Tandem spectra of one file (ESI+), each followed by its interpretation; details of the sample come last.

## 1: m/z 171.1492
55.055	8	C4H7+
72.045	90	C3H6NO+ (loss of C6H13N)
83.086	27	C6H11+ (loss of C3H8N2O)
89.071	100	C3H9N2O+ (loss of C6H10)
112.076	4	C6H10NO+ (loss of C3H9N)
171.149	90	C9H19N2O+ (precursor)
Best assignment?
Ion C9H19N2O+, likely [M+H]+ of C9H18N2O; structure open. Eluted at 1.8 min.
Chance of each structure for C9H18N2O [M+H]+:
28% 3-Cyclohexyl-1,1-dimethylurea, CN(C)C(=O)NC1CCCCC1
72% not listed

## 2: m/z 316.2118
62.061	7	C2H8NO+
81.070	8	C6H9+
84.081	4	C5H10N+
102.092	100	C5H12NO+
115.039	5	C5H7O3+
123.117	23	C9H15+
128.107	4	C7H14NO+
316.212	17	C16H30NO5+ (precursor)
Which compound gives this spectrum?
Ion C16H30NO5+, likely [M+H]+ of C16H29NO5; structure open. Likely class: Fatty Acyls. Eluted at 2.7 min.
Chance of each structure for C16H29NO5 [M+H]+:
11% COC(=O)CCC(=O)OCCN1C(C)(C)CC(O)CC1(C)C
3% CC1(C)CC(OC(=O)CCCC(=O)O)CC(C)(C)N1CCO (in silico)
3% COC(=O)CCC(=O)OC1CC(C)(C)N(CCO)C(C)(C)C1 (in silico)
83% not listed

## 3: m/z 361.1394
178.086	5	C10H12NO2+
185.107	6	C12H13N2+
199.123	11	C13H15N2+
200.094	12	C12H12N2O+•
213.102	10	C13H13N2O+
227.118	16	C14H15N2O+
228.088	3
241.097	6	C14H13N2O2+
255.113	43	C15H15N2O2+
271.108	4	C15H15N2O3+ (loss of C3H6O3)
273.123	100	C15H17N2O3+ (loss of C3H4O3)
283.107	33	C16H15N2O3+ (loss of C2H6O3)
301.118	48	C16H17N2O4+ (loss of C2H4O2)
315.134	7	C17H19N2O4+ (loss of CH2O2)
333.144	12	C17H21N2O5+ (loss of CO)
343.129	7	C18H19N2O5+ (loss of H2O)
361.139	12	C18H21N2O6+ (precursor)
Best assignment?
Ion C18H21N2O6+, likely [M+H]+ of C18H20N2O6; structure open. Eluted at 5.3 min.
Chance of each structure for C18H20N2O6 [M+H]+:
9% CC1=C(CCC(=O)O)C(=Cc2[nH]c(C=O)c(C)c2CCC(=O)O)NC1=O (in silico)
3% Cc1c(-c2[nH]c(C=O)c(CCC(=O)O)c2C)[nH]c(C=O)c1CCC(=O)O (in silico)
3% Cc1c(C=O)[nH]c(-c2[nH]c(C=O)c(C)c2CCC(=O)O)c1CCC(=O)O (in silico)
85% not listed

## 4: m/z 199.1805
55.055	4	C4H7+
72.045	5	C3H6NO+
74.097	100	C4H12N+
83.086	6	C6H11+
100.076	27	C5H10NO+ (loss of C6H13N)
193.948	3
194.944	14
199.181	26	C11H23N2O+ (precursor)
What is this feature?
Ion C11H23N2O+, likely [M+H]+ of C11H22N2O; structure open. Likely class: Organic carbonic acids and derivatives. Eluted at 1.9 min.
Chance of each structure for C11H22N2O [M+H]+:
20% 3-cyclohexyl-1,1-diethylurea, CCN(CC)C(=O)NC1CCCCC1
80% not listed

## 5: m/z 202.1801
57.071	2
62.061	28	C2H8NO+
85.065	6	C5H9O+
102.092	68	C5H12NO+
123.117	4	C9H15+ (loss of C2H9NO2)
146.118	3	C7H16NO2+ (loss of C4H8)
202.180	100	C11H24NO2+ (precursor)
Identity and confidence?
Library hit: 4-Hydroxy-1-(2-hydroxyethyl)-2,2,6,6-tetramethylpiperidine; C11H23NO2; [M+H]+; OCCN1C(C)(C)CC(O)CC1(C)C. Eluted at 1.0 min.

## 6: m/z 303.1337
67.055	6	C5H7+
94.066	9	C6H8N+
122.060	100	C7H8NO+
136.076	59	C8H10NO+
138.091	9	C8H12NO+
148.039	5	C8H6NO2+
150.055	13	C8H8NO2+
162.055	10	C9H8NO2+
164.071	21	C9H10NO2+
198.092	17	C13H12NO+
212.107	32	C14H14NO+ (loss of C2H5NO3)
215.118	11	C13H15N2O+ (loss of C3H4O3)
218.246	5
229.134	11	C14H17N2O+ (loss of C2H2O3)
240.102	16	C15H14NO2+ (loss of CH5NO2)
243.113	62	C14H15N2O2+ (loss of C2H4O2)
257.128	62	C15H17N2O2+ (loss of CH2O2)
285.123	28	C16H17N2O3+ (loss of H2O)
What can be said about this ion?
Composition C16H19N2O4+; not identified further. Eluted at 5.6 min.

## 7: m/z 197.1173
81.070	4	C6H9+
91.055	5	C7H7+
93.070	17	C7H9+
95.050	5	C6H7O+
105.070	10	C8H9+ (loss of C3H8O3)
107.086	78	C8H11+ (loss of C3H6O3)
109.102	5	C8H13+ (loss of C3H4O3)
119.086	6	C9H11+ (loss of C2H6O3)
121.065	5	C8H9O+ (loss of C3H8O2)
123.044	3	C7H7O2+ (loss of C4H10O)
133.101	63	C10H13+ (loss of CH2O2 + H2O)
135.117	52	C10H15+ (loss of CH2O3)
137.060	3	C8H9O2+ (loss of C3H8O)
137.096	7	C9H13O+ (loss of C2H4O2)
151.112	8	C10H15O+ (loss of CH2O2)
161.096	34	C11H13O+ (loss of 2 H2O)
179.107	100	C11H15O2+ (loss of H2O)
197.117	78	C11H17O3+ (precursor)
Annotation?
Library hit: Loliolide; C11H16O3; [M+H]+; C1(=O)C=C2C(C)(C)CC(O)CC2(C)O1. Class: Organoheterocyclic compounds > Benzofurans. Eluted at 5.3 min.

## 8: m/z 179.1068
59.050	22	C3H7O+
81.071	8	C6H9+ (loss of C5H6O2)
91.055	13	C7H7+ (loss of C4H8O2)
93.070	18	C7H9+ (loss of C4H6O2)
95.085	7	C7H11+ (loss of C4H4O2)
96.124	6
105.070	16	C8H9+ (loss of C3H6O2)
107.086	31	C8H11+ (loss of C3H4O2)
109.065	7	C7H9O+ (loss of C4H6O)
119.085	10	C9H11+ (loss of C2H4O2)
121.065	11	C8H9O+ (loss of C3H6O)
133.101	61	C10H13+ (loss of CH2O2)
137.107	32
151.112	8	C10H15O+ (loss of CO)
161.095	37
161.108	14
179.107	100	C11H15O2+ (precursor)
Best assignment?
Composition C11H15O2+; not identified further. Eluted at 5.7 min.

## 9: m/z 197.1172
57.070	3
81.070	4	C6H9+
93.070	14	C7H9+
95.049	4	C6H7O+
105.070	8	C8H9+ (loss of C3H8O3)
107.086	51	C8H11+ (loss of C3H6O3)
109.102	5	C8H13+ (loss of C3H4O3)
119.086	5	C9H11+ (loss of C2H6O3)
121.065	5	C8H9O+ (loss of C3H8O2)
133.101	46	C10H13+ (loss of CH2O2 + H2O)
135.117	51	C10H15+ (loss of CH2O3)
137.059	3	C8H9O2+ (loss of C3H8O)
137.096	5	C9H13O+ (loss of C2H4O2)
151.111	8	C10H15O+ (loss of CH2O2)
161.096	33	C11H13O+ (loss of 2 H2O)
179.107	100	C11H15O2+ (loss of H2O)
197.117	73	C11H17O3+ (precursor)
Best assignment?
[M+H]+, C11H16O3, CC1(C)CC(O)CC2(C)OC(=O)C=C12, Loliolide [level 2]. (Benzofurans). Eluted at 5.7 min.

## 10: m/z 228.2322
57.071	6	C4H9+
60.045	4	C2H6NO+
116.107	4	C6H14NO+
143.879	3
172.008	3
224.155	3
228.232	100	C14H30NO+ (precursor)
What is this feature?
Composition C14H30NO+; not identified further. Eluted at 0.5 min.
Chance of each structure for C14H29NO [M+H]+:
8% Tetradecanamide, CCCCCCCCCCCCCC(N)=O
6% CC(=O)NCCCCCCCCCC(C)C (in silico)
4% N-dodecylacetamide, CCCCCCCCCCCCNC(C)=O
82% not listed

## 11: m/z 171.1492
55.055	9	C4H7+
72.045	84	C3H6NO+ (loss of C6H13N)
83.086	25	C6H11+ (loss of C3H8N2O)
89.071	100	C3H9N2O+ (loss of C6H10)
171.149	86	C9H19N2O+ (precursor)
Identity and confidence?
Ion C9H19N2O+, likely [M+H]+ of C9H18N2O; structure open. Eluted at 1.4 min.
Chance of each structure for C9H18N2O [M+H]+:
28% 3-Cyclohexyl-1,1-dimethylurea, CN(C)C(=O)NC1CCCCC1
72% not listed

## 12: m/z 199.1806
55.055	4
69.070	3
72.045	9	C3H6NO+
74.097	100	C4H12N+
83.086	9	C6H11+
100.076	27	C5H10NO+ (loss of C6H13N)
148.977	4
194.943	7
199.181	24	C11H23N2O+ (precursor)
What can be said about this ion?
Ion C11H23N2O+, likely [M+H]+ of C11H22N2O; structure open. Likely class: Organic carbonic acids and derivatives. Eluted at 1.4 min.
Chance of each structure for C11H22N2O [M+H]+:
20% 3-cyclohexyl-1,1-diethylurea, CCN(CC)C(=O)NC1CCCCC1
80% not listed

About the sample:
Organism or sample type: Desmonostoc sp. PCC 7906
Instrument: Q Exactive HF
Method: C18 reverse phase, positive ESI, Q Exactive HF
Material: culture supernatant (SPE)
Extract: solid-phase extraction of supernatant
Project: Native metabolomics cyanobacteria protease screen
